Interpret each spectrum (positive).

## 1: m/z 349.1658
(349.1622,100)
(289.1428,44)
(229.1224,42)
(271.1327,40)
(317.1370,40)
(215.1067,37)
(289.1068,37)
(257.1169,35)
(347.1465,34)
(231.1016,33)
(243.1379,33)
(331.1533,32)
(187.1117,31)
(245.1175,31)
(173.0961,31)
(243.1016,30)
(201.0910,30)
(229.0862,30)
No annotation. It comes off at 449 s.

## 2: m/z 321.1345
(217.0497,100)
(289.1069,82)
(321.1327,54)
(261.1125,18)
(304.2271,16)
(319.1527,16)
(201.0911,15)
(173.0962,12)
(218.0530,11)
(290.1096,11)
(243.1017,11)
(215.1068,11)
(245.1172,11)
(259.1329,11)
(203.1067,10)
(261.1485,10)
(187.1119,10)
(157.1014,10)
Likely formula C17H20O6 ([M+H]+, ion C17H21O6+). It comes off at 450 s.
Assigned peaks: 157.1014 = C12H13+ | 173.0962 = C12H13O+ | 187.1119 = C13H15O+ | 201.0911 = C13H13O2+ | 203.1067 = C13H15O2+ | 215.1068 = C14H15O2+ | 217.0497 = C12H9O4+ | 243.1017 = C15H15O3+ | 245.1172 = C15H17O3+ | 259.1329 = C16H19O3+ | 261.1125 = C15H17O4+ | 289.1069 = C16H17O5+ | 321.1327 = C17H21O6+ precursor

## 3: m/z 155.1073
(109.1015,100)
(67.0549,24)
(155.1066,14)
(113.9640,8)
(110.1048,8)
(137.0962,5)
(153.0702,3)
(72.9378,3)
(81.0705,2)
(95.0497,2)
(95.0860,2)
Likely formula C9H14O2 ([M+H]+, ion C9H15O2+). It comes off at 451 s.
Assigned peaks: 67.0549 = C5H7+ | 109.1015 = C8H13+ | 137.0962 = C9H13O+ | 155.1066 = C9H15O2+ precursor

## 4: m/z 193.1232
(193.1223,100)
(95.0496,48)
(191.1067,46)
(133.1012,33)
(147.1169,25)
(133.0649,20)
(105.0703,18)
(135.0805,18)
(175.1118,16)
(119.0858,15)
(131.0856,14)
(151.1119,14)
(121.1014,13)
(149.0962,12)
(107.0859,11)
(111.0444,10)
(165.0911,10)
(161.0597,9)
The ion is C12H17O2+. It comes off at 451 s.
Assigned peaks: 95.0496 = C6H7O+ | 105.0703 = C8H9+ | 107.0859 = C8H11+ | 111.0444 = C6H7O2+ | 119.0858 = C9H11+ | 121.1014 = C9H13+ | 131.0856 = C10H11+ | 133.0649 = C9H9O+ | 133.1012 = C10H13+ | 135.0805 = C9H11O+ | 147.1169 = C11H15+ | 149.0962 = C10H13O+ | 151.1119 = C10H15O+ | 165.0911 = C10H13O2+ | 175.1118 = C12H15O+ | 193.1223 = C12H17O2+ precursor

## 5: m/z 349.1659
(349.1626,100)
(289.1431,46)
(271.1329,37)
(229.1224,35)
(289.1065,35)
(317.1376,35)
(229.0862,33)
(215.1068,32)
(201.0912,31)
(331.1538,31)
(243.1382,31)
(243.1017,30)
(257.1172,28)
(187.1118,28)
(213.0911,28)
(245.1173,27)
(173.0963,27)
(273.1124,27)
No annotation. It comes off at 455 s.

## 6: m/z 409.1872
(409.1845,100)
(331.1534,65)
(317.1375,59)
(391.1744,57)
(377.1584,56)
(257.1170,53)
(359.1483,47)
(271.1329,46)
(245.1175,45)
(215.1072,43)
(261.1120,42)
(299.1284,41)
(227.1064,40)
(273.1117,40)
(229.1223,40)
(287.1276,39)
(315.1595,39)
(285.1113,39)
Best ion formula, uncertain: C21H29O8+. It comes off at 456 s.
Assigned peaks: 215.1072 = C14H15O2+ | 227.1064 = C15H15O2+ | 229.1223 = C15H17O2+ | 245.1175 = C15H17O3+ | 257.1170 = C16H17O3+ | 261.1120 = C15H17O4+ | 271.1329 = C17H19O3+ | 273.1117 = C16H17O4+ | 287.1276 = C17H19O4+ | 299.1284 = C18H19O4+ | 315.1595 = C19H23O4+ | 317.1375 = C18H21O5+ | 331.1534 = C19H23O5+ | 359.1483 = C20H23O6+ | 377.1584 = C20H25O7+ | 391.1744 = C21H27O7+ | 409.1845 = C21H29O8+ precursor

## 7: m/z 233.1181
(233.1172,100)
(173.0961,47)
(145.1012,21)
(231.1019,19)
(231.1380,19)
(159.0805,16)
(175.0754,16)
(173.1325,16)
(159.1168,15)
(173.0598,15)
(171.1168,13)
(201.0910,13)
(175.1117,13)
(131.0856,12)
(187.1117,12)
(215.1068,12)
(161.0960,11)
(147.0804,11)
The ion is C14H17O3+. It comes off at 458 s.
Assigned peaks: 131.0856 = C10H11+ | 145.1012 = C11H13+ | 147.0804 = C10H11O+ | 159.0805 = C11H11O+ | 159.1168 = C12H15+ | 161.0960 = C11H13O+ | 171.1168 = C13H15+ | 173.0598 = C11H9O2+ | 173.0961 = C12H13O+ | 175.0754 = C11H11O2+ | 175.1117 = C12H15O+ | 187.1117 = C13H15O+ | 201.0910 = C13H13O2+ | 215.1068 = C14H15O2+ | 233.1172 = C14H17O3+ precursor

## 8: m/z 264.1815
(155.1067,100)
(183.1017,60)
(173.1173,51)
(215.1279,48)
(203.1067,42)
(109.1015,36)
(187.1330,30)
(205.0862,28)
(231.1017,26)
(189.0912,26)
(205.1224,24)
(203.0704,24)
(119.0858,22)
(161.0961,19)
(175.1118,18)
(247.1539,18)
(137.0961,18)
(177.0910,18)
Likely formula C12H22O5 ([M+NH4]+, ion C12H26NO5+). It comes off at 460 s.
Assigned peaks: 109.1015 = C8H13+ | 119.0858 = C9H11+ | 137.0961 = C9H13O+ | 155.1067 = C9H15O2+ | 161.0961 = C11H13O+ | 173.1173 = C9H17O3+ | 175.1118 = C12H15O+ | 183.1017 = C10H15O3+ | 187.1330 = C10H19O3+ | 215.1279 = C11H19O4+ | 247.1539 = C12H23O5+

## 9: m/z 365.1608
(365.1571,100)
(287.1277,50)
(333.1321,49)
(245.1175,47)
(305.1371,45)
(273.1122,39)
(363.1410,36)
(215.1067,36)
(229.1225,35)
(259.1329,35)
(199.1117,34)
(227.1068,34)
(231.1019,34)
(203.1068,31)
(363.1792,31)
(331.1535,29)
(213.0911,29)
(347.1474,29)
Unknown. It comes off at 460 s.

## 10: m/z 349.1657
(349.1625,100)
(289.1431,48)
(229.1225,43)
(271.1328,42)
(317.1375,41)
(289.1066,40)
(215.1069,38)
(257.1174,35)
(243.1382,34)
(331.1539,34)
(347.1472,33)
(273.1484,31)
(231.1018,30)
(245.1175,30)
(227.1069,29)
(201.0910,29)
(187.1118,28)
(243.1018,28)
Unassigned. It comes off at 461 s.

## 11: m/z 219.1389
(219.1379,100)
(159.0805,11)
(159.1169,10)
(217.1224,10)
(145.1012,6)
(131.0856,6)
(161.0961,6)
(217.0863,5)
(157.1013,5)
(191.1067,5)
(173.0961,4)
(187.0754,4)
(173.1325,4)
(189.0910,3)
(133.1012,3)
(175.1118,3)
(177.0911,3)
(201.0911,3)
The ion is C14H19O2+. It comes off at 461 s.
Assigned peaks: 131.0856 = C10H11+ | 133.1012 = C10H13+ | 145.1012 = C11H13+ | 157.1013 = C12H13+ | 159.0805 = C11H11O+ | 159.1169 = C12H15+ | 161.0961 = C11H13O+ | 173.0961 = C12H13O+ | 173.1325 = C13H17+ | 175.1118 = C12H15O+ | 177.0911 = C11H13O2+ | 189.0910 = C12H13O2+ | 191.1067 = C12H15O2+ | 219.1379 = C14H19O2+ precursor

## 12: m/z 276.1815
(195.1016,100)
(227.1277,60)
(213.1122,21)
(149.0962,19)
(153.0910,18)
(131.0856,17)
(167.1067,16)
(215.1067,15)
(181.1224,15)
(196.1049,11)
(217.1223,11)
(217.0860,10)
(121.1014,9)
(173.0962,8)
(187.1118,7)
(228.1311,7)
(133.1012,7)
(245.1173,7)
Likely formula C13H22O5 ([M+NH4]+, ion C13H26NO5+). It comes off at 462 s.
Assigned peaks: 121.1014 = C9H13+ | 131.0856 = C10H11+ | 133.1012 = C10H13+ | 149.0962 = C10H13O+ | 167.1067 = C10H15O2+ | 173.0962 = C12H13O+ | 181.1224 = C11H17O2+ | 187.1118 = C13H15O+ | 195.1016 = C11H15O3+ | 213.1122 = C11H17O4+ | 227.1277 = C12H19O4+

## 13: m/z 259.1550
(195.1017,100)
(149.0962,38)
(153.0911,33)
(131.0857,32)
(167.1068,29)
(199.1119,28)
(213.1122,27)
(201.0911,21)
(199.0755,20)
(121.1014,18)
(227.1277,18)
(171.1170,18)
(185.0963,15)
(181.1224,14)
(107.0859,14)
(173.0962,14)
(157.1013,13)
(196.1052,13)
Likely formula C13H22O5 ([M+H]+, ion C13H23O5+). It comes off at 463 s.
Assigned peaks: 107.0859 = C8H11+ | 121.1014 = C9H13+ | 131.0857 = C10H11+ | 149.0962 = C10H13O+ | 153.0911 = C9H13O2+ | 157.1013 = C12H13+ | 167.1068 = C10H15O2+ | 173.0962 = C12H13O+ | 181.1224 = C11H17O2+ | 195.1017 = C11H15O3+ | 213.1122 = C11H17O4+ | 227.1277 = C12H19O4+

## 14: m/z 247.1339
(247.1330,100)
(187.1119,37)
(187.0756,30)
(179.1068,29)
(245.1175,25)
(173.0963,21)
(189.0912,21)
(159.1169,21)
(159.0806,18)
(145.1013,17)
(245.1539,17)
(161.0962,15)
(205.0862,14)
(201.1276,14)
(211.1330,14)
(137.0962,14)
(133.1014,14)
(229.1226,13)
The ion is C15H19O3+. It comes off at 464 s.
Assigned peaks: 133.1014 = C10H13+ | 137.0962 = C9H13O+ | 145.1013 = C11H13+ | 159.0806 = C11H11O+ | 159.1169 = C12H15+ | 161.0962 = C11H13O+ | 173.0963 = C12H13O+ | 179.1068 = C11H15O2+ | 187.0756 = C12H11O2+ | 187.1119 = C13H15O+ | 189.0912 = C12H13O2+ | 201.1276 = C14H17O+ | 205.0862 = C12H13O3+ | 229.1226 = C15H17O2+ | 247.1330 = C15H19O3+ precursor

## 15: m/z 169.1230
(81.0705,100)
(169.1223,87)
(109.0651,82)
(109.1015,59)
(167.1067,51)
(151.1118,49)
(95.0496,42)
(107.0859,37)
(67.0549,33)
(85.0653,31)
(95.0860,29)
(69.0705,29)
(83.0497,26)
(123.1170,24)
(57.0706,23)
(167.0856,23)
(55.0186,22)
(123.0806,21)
The ion is C10H17O2+. It comes off at 465 s.
Assigned peaks: 55.0186 = C3H3O+ | 57.0706 = C4H9+ | 67.0549 = C5H7+ | 69.0705 = C5H9+ | 81.0705 = C6H9+ | 83.0497 = C5H7O+ | 85.0653 = C5H9O+ | 95.0496 = C6H7O+ | 95.0860 = C7H11+ | 107.0859 = C8H11+ | 109.0651 = C7H9O+ | 109.1015 = C8H13+ | 123.0806 = C8H11O+ | 123.1170 = C9H15+ | 151.1118 = C10H15O+ | 169.1223 = C10H17O2+ precursor

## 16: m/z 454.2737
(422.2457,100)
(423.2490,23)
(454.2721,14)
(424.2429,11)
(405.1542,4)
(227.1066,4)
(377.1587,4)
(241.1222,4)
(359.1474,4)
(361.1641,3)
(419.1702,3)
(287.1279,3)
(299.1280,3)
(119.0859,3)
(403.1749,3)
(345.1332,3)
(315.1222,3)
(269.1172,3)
Not annotated. It comes off at 466 s.

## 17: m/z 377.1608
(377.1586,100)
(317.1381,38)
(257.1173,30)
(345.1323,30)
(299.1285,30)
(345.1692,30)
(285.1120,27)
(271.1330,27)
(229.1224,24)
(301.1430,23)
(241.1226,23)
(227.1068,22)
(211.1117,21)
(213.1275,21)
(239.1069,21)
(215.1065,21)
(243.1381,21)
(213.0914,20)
The ion is C20H25O7+. It comes off at 466 s.
Assigned peaks: 211.1117 = C15H15O+ | 213.0914 = C14H13O2+ | 213.1275 = C15H17O+ | 215.1065 = C14H15O2+ | 227.1068 = C15H15O2+ | 229.1224 = C15H17O2+ | 239.1069 = C16H15O2+ | 241.1226 = C16H17O2+ | 243.1381 = C16H19O2+ | 257.1173 = C16H17O3+ | 271.1330 = C17H19O3+ | 285.1120 = C17H17O4+ | 299.1285 = C18H19O4+ | 301.1430 = C18H21O4+ | 317.1381 = C18H21O5+ | 345.1323 = C19H21O6+ | 377.1586 = C20H25O7+ precursor

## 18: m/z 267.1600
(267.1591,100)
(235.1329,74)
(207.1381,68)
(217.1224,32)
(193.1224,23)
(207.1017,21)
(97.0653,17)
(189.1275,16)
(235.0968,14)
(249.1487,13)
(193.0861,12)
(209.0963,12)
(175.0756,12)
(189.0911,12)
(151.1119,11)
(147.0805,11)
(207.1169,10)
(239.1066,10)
Likely formula C15H22O4 ([M+H]+, ion C15H23O4+). It comes off at 466 s.
Assigned peaks: 97.0653 = C6H9O+ | 147.0805 = C10H11O+ | 151.1119 = C10H15O+ | 189.0911 = C12H13O2+ | 189.1275 = C13H17O+ | 193.0861 = C11H13O3+ | 193.1224 = C12H17O2+ | 207.1017 = C12H15O3+ | 207.1381 = C13H19O2+ | 217.1224 = C14H17O2+ | 235.1329 = C14H19O3+ | 249.1487 = C15H21O3+ | 267.1591 = C15H23O4+ precursor

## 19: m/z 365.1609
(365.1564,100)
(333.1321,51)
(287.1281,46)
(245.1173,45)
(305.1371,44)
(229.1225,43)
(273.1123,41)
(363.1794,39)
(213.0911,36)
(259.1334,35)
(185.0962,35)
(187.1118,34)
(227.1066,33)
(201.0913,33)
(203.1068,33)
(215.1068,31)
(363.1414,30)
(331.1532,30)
Unknown. It comes off at 467 s.

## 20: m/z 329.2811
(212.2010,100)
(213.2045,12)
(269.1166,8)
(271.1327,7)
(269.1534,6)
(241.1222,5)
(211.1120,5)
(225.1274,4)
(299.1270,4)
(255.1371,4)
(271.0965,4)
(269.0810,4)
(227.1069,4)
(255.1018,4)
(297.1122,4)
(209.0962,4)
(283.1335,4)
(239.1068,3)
The ion is C18H37N2O3+. It comes off at 469 s.
Assigned peaks: 212.2010 = C13H26NO+

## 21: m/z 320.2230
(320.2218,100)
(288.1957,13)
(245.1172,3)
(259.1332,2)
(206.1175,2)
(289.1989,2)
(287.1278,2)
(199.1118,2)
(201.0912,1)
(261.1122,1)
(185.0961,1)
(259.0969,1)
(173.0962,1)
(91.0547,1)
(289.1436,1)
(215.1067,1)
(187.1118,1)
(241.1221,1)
The ion is C19H30NO3+. It comes off at 469 s.
Assigned peaks: 91.0547 = C7H7+ | 173.0962 = C12H13O+ | 187.1118 = C13H15O+ | 206.1175 = C12H16NO2+ | 288.1957 = C18H26NO2+ | 320.2218 = C19H30NO3+ precursor

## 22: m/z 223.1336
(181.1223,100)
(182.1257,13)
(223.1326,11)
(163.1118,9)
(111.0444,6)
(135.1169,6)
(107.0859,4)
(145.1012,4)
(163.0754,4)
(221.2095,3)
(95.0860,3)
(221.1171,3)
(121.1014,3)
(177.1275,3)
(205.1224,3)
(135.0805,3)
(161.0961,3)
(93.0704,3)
The ion is C13H19O3+. It comes off at 470 s.
Assigned peaks: 107.0859 = C8H11+ | 111.0444 = C6H7O2+ | 135.1169 = C10H15+ | 163.1118 = C11H15O+ | 181.1223 = C11H17O2+ | 223.1326 = C13H19O3+ precursor

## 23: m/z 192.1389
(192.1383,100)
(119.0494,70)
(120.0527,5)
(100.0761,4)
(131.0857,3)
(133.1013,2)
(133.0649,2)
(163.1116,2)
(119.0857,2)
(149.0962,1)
[M+H]+, C12H17NO, CCN(CC)C(=O)c1cccc(C)c1, DEET [level 2]. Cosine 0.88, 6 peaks. It comes off at 470 s.
Assigned peaks: 100.0761 = C5H10NO+ (*C(=O)N(CC)CC) | 119.0494 = C8H7O+ (*C(=O)c1cccc(C)c1) | 192.1383 = C12H18NO+ precursor

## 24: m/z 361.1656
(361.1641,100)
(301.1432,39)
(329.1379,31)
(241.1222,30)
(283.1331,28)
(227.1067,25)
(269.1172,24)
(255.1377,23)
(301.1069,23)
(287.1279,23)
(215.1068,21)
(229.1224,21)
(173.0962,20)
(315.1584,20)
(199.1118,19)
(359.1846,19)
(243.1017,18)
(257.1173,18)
The ion is C20H25O6+. It comes off at 471 s.
Assigned peaks: 173.0962 = C12H13O+ | 199.1118 = C14H15O+ | 215.1068 = C14H15O2+ | 227.1067 = C15H15O2+ | 229.1224 = C15H17O2+ | 241.1222 = C16H17O2+ | 243.1017 = C15H15O3+ | 255.1377 = C17H19O2+ | 257.1173 = C16H17O3+ | 269.1172 = C17H17O3+ | 283.1331 = C18H19O3+ | 287.1279 = C17H19O4+ | 301.1069 = C17H17O5+ | 301.1432 = C18H21O4+ | 315.1584 = C19H23O4+ | 329.1379 = C19H21O5+ | 361.1641 = C20H25O6+ precursor

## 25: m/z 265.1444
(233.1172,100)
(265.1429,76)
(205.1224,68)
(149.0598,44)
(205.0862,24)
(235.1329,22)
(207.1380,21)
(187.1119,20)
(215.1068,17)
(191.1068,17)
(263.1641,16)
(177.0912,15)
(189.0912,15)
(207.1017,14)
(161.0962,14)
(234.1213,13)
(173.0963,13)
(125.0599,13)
The ion is C15H21O4+. It comes off at 472 s.
Assigned peaks: 125.0599 = C7H9O2+ | 149.0598 = C9H9O2+ | 161.0962 = C11H13O+ | 173.0963 = C12H13O+ | 177.0912 = C11H13O2+ | 187.1119 = C13H15O+ | 189.0912 = C12H13O2+ | 191.1068 = C12H15O2+ | 205.0862 = C12H13O3+ | 205.1224 = C13H17O2+ | 207.1017 = C12H15O3+ | 207.1380 = C13H19O2+ | 215.1068 = C14H15O2+ | 233.1172 = C14H17O3+ | 235.1329 = C14H19O3+ | 265.1429 = C15H21O4+ precursor

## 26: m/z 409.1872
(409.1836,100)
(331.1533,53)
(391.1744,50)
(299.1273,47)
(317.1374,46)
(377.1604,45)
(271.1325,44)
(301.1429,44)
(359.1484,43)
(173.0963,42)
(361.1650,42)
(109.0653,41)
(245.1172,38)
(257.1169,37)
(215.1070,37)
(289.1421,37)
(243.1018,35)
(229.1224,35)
No confident match or formula. It comes off at 474 s.

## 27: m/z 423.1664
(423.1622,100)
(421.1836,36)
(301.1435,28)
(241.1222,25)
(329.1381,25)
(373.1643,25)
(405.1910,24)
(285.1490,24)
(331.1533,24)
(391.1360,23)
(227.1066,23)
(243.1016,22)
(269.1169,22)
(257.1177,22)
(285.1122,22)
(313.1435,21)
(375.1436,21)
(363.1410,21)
No confident match or formula. It comes off at 474 s.

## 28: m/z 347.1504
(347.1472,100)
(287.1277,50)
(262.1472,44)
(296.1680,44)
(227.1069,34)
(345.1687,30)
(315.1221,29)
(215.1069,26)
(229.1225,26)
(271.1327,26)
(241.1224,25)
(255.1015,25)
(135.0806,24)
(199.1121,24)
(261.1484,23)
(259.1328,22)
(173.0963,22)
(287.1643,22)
The ion is C19H23O6+. May be an in-source fragment. It comes off at 475 s.
Assigned peaks: 135.0806 = C9H11O+ | 173.0963 = C12H13O+ | 199.1121 = C14H15O+ | 215.1069 = C14H15O2+ | 227.1069 = C15H15O2+ | 229.1225 = C15H17O2+ | 241.1224 = C16H17O2+ | 255.1015 = C16H15O3+ | 259.1328 = C16H19O3+ | 261.1484 = C16H21O3+ | 271.1327 = C17H19O3+ | 287.1277 = C17H19O4+ | 315.1221 = C18H19O5+ | 347.1472 = C19H23O6+ precursor

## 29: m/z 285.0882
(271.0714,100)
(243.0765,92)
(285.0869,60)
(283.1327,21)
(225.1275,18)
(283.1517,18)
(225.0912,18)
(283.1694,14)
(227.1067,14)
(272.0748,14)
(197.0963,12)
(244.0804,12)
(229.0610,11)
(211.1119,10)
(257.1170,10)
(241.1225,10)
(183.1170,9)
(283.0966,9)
Likely formula C15H12N2O4 ([M+H]+, ion C15H13N2O4+). It comes off at 476 s.
Assigned peaks: 197.0963 = C14H13O+ | 229.0610 = C12H9N2O3+ | 243.0765 = C13H11N2O3+ | 271.0714 = C14H11N2O4+ | 285.0869 = C15H13N2O4+ precursor

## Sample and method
Listed for the study as a whole: Synechococcus, environmental samples
Instrument: Q Exactive HF-X
Preparation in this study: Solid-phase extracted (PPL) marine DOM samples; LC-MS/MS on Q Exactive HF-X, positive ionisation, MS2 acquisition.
Method: positive mode, MS2, Q Exactive HF-X
Dataset: DOM Interlab-LCMS 2021 - lab 18
Tags: DOM, Interlab LCMS
MassIVE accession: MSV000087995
